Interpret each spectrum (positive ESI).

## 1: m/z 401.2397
70.0654 : 100 C4H8N+,
74.0603 : 12 C3H8NO+,
127.0868 : 5 C6H11N2O+,
132.1024 : 17 C6H14NO2+,
141.1025 : 22 C7H13N2O+,
157.1333 : 5 C8H17N2O+,
169.0972 : 30 C8H13N2O2+,
171.1130 : 46 C8H15N2O2+,
172.1166 : 4,
199.1083 : 34 C9H15N2O3+,
200.1116 : 6,
203.1394 : 16 C9H19N2O3+,
252.1342 : 5 C12H18N3O3+,
252.9951 : 5,
270.1447 : 20 C12H20N3O4+,
287.0331 : 4,
300.1917 : 31 C14H26N3O4+,
328.7693 : 5,
336.1437 : 5,
341.8416 : 5,
401.2398 : 20 C18H33N4O6+ (precursor)
Which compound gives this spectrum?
Likely formula C18H32N4O6 ([M+H]+, ion C18H33N4O6+). It comes off at 2.3 min.
Candidates for C18H32N4O6 [M+H]+, with the chance of each: 10% CC(C)CC(NC(=O)C(C)NC(=O)C1CCCN1C(=O)C(N)C(C)O)C(=O)O (in silico); 3% CCC(C)C(NC(=O)C(C)NC(=O)C1CCCN1C(=O)C(N)C(C)O)C(=O)O (in silico); 87% none of these

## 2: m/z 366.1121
113.0347 : 10 C4H5N2O2+,
114.0374 : 13 C5H8NS+,
160.0428 : 100 C6H10NO2S+,
161.0464 : 5,
207.0768 : 4 C10H11N2O3+
What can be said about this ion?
Likely formula C16H19N3O5S ([M+H]+, ion C16H20N3O5S+). It comes off at 2.4 min.
Candidates for C16H19N3O5S [M+H]+, with the chance of each: 18% amoxicillin diketopiperazine, CC1(C)SC(C2NC(=O)C(c3ccc(O)cc3)NC2=O)NC1C(=O)O; 82% none of these

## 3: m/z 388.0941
68.0236 : 7,
70.0655 : 12,
115.0615 : 6,
119.9437 : 8,
122.0604 : 17 C7H8NO+,
144.0424 : 27 C7H7NNaO+,
160.0193 : 6,
176.0249 : 6,
182.0249 : 100,
199.1107 : 6,
212.0321 : 94 C10H7NNaO3+,
229.0594 : 10 C10H10N2NaO3+,
247.1928 : 7,
284.1371 : 7 C14H19N3NaO2+,
388.0948 : 8 C16H19N3NaO5S+ (precursor)
Which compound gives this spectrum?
Level 3: C16H19N3O5S | [M+Na]+ | Amoxicillin or isomer | CC1(C)SC2C(NC(=O)C(N)c3ccc(O)cc3)C(=O)N2C1C(=O)O. It comes off at 0.6 min.

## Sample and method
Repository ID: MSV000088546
